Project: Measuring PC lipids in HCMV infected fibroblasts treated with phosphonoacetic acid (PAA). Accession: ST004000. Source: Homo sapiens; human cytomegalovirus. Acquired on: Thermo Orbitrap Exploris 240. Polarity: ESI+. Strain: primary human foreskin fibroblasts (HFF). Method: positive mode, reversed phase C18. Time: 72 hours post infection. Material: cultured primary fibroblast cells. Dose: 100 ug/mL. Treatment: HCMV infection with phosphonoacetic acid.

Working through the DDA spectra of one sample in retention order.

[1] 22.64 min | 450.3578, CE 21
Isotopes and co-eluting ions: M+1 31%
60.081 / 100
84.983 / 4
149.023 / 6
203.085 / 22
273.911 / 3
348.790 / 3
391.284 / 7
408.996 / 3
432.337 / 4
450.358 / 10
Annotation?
Ion formula C27H48NO4+; adduct and structure open.
Assigned peaks: 60.081: C3H10N+ | 149.023: C8H5O3+ | 391.284: C24H39O4+ | 450.358: precursor

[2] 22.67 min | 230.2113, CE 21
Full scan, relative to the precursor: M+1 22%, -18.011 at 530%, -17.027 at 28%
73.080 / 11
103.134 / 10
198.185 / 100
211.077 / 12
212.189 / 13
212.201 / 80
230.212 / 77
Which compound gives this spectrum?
Ion formula C13H28NO2+; adduct and structure open.
Assigned peaks: 198.185: C12H24NO+ | 212.201: C13H26NO+ | 230.212: precursor

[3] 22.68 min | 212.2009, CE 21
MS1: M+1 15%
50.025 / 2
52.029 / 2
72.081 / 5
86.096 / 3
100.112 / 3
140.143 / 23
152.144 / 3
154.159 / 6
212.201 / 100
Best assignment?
Ion formula C13H26NO+; adduct and structure open.
Assigned peaks: 72.081: C4H10N+ | 86.096: C5H12N+ | 100.112: C6H14N+ | 140.143: C9H18N+ | 152.144: C10H18N+ | 154.159: C10H20N+ | 212.201: precursor

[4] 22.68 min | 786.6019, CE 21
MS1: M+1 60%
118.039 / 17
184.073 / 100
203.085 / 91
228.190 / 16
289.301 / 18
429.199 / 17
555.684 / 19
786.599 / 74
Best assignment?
PC 36:2, C44H84NO8P, [M+H]+; phosphatidylcholine by its class-specific fragments. Sum composition; the individual chains are not resolved.
Assigned peaks: 184.073: C5H15NO4P+ | 203.085: C16H11+ | 786.599: precursor

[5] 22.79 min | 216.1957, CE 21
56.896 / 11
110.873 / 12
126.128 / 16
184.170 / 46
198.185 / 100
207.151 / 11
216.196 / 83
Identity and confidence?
Ion C12H26NO2+, likely [M+H]+ of C12H25NO2; structure open.
Assigned peaks: 126.128: C8H16N+ | 184.170: C11H22NO+ | 198.185: C12H24NO+ | 216.196: precursor

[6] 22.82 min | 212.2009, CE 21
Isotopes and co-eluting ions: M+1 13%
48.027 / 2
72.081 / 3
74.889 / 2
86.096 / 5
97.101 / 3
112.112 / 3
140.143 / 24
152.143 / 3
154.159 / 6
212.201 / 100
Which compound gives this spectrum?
Ion formula C13H26NO+; adduct and structure open.
Assigned peaks: 72.081: C4H10N+ | 86.096: C5H12N+ | 97.101: C7H13+ | 112.112: C7H14N+ | 140.143: C9H18N+ | 152.143: C10H18N+ | 154.159: C10H20N+ | 212.201: precursor

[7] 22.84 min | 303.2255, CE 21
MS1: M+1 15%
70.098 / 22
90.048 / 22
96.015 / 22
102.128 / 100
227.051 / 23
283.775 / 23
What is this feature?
No confident match or formula.

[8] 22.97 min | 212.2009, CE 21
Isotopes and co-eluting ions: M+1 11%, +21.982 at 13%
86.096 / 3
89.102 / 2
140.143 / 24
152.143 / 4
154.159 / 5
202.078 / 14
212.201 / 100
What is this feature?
Ion formula C13H26NO+; adduct and structure open.
Assigned peaks: 86.096: C5H12N+ | 140.143: C9H18N+ | 152.143: C10H18N+ | 154.159: C10H20N+ | 212.201: precursor

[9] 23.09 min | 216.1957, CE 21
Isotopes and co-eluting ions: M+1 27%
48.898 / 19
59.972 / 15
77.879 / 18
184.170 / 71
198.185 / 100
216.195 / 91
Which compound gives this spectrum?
Ion formula C12H26NO2+; adduct and structure open.
Assigned peaks: 184.170: C11H22NO+ | 198.185: C12H24NO+ | 216.195: precursor

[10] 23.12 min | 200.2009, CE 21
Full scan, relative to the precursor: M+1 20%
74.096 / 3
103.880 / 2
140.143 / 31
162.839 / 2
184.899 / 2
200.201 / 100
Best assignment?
Ion formula C12H26NO+; adduct and structure open.
Assigned peaks: 74.096: C4H12N+ | 140.143: C9H18N+ | 200.201: precursor

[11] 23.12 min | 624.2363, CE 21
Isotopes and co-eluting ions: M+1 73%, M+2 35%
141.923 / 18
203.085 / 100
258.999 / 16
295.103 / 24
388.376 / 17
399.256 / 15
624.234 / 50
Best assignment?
Not annotated.

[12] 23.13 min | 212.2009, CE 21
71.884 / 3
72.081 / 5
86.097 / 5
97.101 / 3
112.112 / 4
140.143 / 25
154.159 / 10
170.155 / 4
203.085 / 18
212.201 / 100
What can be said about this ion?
Ion formula C13H26NO+; adduct and structure open.
Assigned peaks: 72.081: C4H10N+ | 86.097: C5H12N+ | 97.101: C7H13+ | 112.112: C7H14N+ | 140.143: C9H18N+ | 154.159: C10H20N+ | 212.201: precursor

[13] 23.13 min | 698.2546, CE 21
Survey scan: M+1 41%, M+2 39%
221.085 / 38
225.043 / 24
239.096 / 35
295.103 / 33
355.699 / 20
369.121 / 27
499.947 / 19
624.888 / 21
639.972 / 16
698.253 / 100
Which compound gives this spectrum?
No confident match or formula.

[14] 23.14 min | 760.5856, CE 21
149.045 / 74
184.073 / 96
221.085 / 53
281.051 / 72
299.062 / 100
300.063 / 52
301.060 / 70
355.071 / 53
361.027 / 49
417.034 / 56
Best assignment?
Fragments are those of a phosphatidylcholine. Mass fits PC 34:1, C42H82NO8P, as [M+H]+. Sum composition; the individual chains are not resolved.
Assigned peaks: 149.045: C5H9O5+ | 184.073: C5H15NO4P+

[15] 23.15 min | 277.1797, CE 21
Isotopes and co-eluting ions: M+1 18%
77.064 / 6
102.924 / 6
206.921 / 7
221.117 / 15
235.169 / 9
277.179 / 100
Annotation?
Ion formula C17H25O3+; adduct and structure open.
Assigned peaks: 221.117: C13H17O3+ | 235.169: C15H23O2+ | 277.179: precursor

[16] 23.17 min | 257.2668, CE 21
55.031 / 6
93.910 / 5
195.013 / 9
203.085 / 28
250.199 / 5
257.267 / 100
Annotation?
Unknown.

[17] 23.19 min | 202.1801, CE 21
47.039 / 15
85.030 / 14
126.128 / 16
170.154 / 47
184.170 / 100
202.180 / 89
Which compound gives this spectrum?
Ion C11H24NO2+, likely [M+H]+ of C11H23NO2; structure open.
Possible structures for C11H23NO2 [M+H]+ (probability): 11-aminoundecanoicacid, NCCCCCCCCCCC(=O)O 0.30 | none of these 0.70
Assigned peaks: 126.128: C8H16N+ | 170.154: C10H20NO+ | 184.170: C11H22NO+ | 202.180: precursor

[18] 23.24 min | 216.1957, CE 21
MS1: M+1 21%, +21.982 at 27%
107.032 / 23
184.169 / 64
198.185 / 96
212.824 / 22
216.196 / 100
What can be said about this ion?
Ion formula C12H26NO2+; adduct and structure open.
Assigned peaks: 184.169: C11H22NO+ | 198.185: C12H24NO+ | 216.196: precursor

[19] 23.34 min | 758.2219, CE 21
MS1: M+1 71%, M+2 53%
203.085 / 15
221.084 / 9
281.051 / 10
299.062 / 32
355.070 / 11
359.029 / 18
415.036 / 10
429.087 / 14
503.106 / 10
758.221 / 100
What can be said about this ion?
Unknown.

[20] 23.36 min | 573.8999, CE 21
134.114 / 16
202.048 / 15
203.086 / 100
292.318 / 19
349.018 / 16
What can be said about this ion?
Unassigned.

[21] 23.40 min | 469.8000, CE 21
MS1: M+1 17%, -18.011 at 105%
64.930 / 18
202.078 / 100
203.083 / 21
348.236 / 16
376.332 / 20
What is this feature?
Unassigned.

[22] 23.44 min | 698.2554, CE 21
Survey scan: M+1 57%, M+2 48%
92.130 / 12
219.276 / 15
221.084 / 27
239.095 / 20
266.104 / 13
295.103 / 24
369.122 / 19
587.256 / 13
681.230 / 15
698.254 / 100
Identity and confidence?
Formula C31H42N5O10P ([M+Na]+), rings plus double bonds: 14. No structure assigned.
Assigned peaks: 266.104: C14H12N5O+ | 681.230: C31H39N4NaO10P+ | 698.254: precursor

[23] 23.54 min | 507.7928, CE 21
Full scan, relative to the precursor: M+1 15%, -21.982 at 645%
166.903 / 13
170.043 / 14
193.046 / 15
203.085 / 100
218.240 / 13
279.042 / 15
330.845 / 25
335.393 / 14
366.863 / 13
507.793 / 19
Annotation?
Unassigned.

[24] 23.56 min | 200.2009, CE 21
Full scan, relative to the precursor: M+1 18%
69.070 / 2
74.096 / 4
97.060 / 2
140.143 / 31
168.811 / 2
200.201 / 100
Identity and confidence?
Ion formula C12H26NO+; adduct and structure open.
Assigned peaks: 69.070: C5H9+ | 74.096: C4H12N+ | 140.143: C9H18N+ | 200.201: precursor

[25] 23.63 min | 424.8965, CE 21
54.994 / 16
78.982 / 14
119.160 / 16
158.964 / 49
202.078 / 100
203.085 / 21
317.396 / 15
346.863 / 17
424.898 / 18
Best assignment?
Not annotated.

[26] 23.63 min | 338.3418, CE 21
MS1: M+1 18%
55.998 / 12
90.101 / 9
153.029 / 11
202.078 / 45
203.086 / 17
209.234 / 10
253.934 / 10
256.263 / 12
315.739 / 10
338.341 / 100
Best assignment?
No annotation.

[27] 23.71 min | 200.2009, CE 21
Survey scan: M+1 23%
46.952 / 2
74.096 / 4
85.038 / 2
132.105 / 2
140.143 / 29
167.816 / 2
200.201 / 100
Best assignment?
Ion formula C12H26NO+; adduct and structure open.
Assigned peaks: 74.096: C4H12N+ | 140.143: C9H18N+ | 200.201: precursor

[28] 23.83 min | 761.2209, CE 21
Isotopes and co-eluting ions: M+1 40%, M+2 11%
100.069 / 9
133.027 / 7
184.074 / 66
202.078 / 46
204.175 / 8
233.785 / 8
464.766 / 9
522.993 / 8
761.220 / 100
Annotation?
Not annotated.

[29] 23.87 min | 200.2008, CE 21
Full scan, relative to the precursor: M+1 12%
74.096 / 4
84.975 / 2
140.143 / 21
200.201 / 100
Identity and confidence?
Ion formula C12H26NO+; adduct and structure open.
Assigned peaks: 74.096: C4H12N+ | 140.143: C9H18N+ | 200.201: precursor

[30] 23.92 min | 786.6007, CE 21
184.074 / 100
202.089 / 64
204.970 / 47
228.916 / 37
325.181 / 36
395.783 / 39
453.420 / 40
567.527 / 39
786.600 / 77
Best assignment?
Fragments are those of a phosphatidylcholine. Mass fits PC 36:2, C44H84NO8P, as [M+H]+. Only the total of carbons and double bonds is known.
Assigned peaks: 184.074: C5H15NO4P+ | 325.181: C17H28NO3P+• | 786.600: precursor

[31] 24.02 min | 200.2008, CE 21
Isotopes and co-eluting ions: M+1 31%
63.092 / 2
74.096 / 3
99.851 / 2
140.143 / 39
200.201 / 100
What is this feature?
Ion formula C12H26NO+; adduct and structure open.
Assigned peaks: 74.096: C4H12N+ | 140.143: C9H18N+ | 200.201: precursor

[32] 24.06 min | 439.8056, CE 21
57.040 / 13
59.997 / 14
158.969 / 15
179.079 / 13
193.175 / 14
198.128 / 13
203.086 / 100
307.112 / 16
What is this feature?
Unknown.

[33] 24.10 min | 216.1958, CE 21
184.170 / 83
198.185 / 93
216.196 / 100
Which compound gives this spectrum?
Ion C12H26NO2+, likely [M+H]+ of C12H25NO2; structure open.
Assigned peaks: 184.170: C11H22NO+ | 198.185: C12H24NO+ | 216.196: precursor

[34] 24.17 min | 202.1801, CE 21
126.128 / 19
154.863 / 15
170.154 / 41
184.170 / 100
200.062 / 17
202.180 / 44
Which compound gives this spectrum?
Ion C11H24NO2+, likely [M+H]+ of C11H23NO2; structure open.
Assigned peaks: 126.128: C8H16N+ | 170.154: C10H20NO+ | 184.170: C11H22NO+ | 202.180: precursor

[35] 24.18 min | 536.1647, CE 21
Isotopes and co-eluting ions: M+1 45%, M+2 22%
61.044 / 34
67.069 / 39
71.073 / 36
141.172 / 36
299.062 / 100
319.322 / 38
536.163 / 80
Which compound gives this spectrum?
Not annotated.

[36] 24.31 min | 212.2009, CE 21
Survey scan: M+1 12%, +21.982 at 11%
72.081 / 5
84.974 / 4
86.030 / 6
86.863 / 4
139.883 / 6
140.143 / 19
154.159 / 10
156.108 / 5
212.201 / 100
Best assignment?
Ion formula C13H26NO+; adduct and structure open.
Assigned peaks: 72.081: C4H10N+ | 140.143: C9H18N+ | 154.159: C10H20N+ | 212.201: precursor

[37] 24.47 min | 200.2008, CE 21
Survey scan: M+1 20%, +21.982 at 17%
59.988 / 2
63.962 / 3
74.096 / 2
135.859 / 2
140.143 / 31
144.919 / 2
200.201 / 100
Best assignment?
Ion formula C12H26NO+; adduct and structure open.
Assigned peaks: 74.096: C4H12N+ | 140.143: C9H18N+ | 200.201: precursor

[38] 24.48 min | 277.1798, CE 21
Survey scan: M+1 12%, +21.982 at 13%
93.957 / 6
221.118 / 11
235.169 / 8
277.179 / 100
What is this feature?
Ion formula C17H25O3+; adduct and structure open.
Assigned peaks: 221.118: C13H17O3+ | 235.169: C15H23O2+ | 277.179: precursor
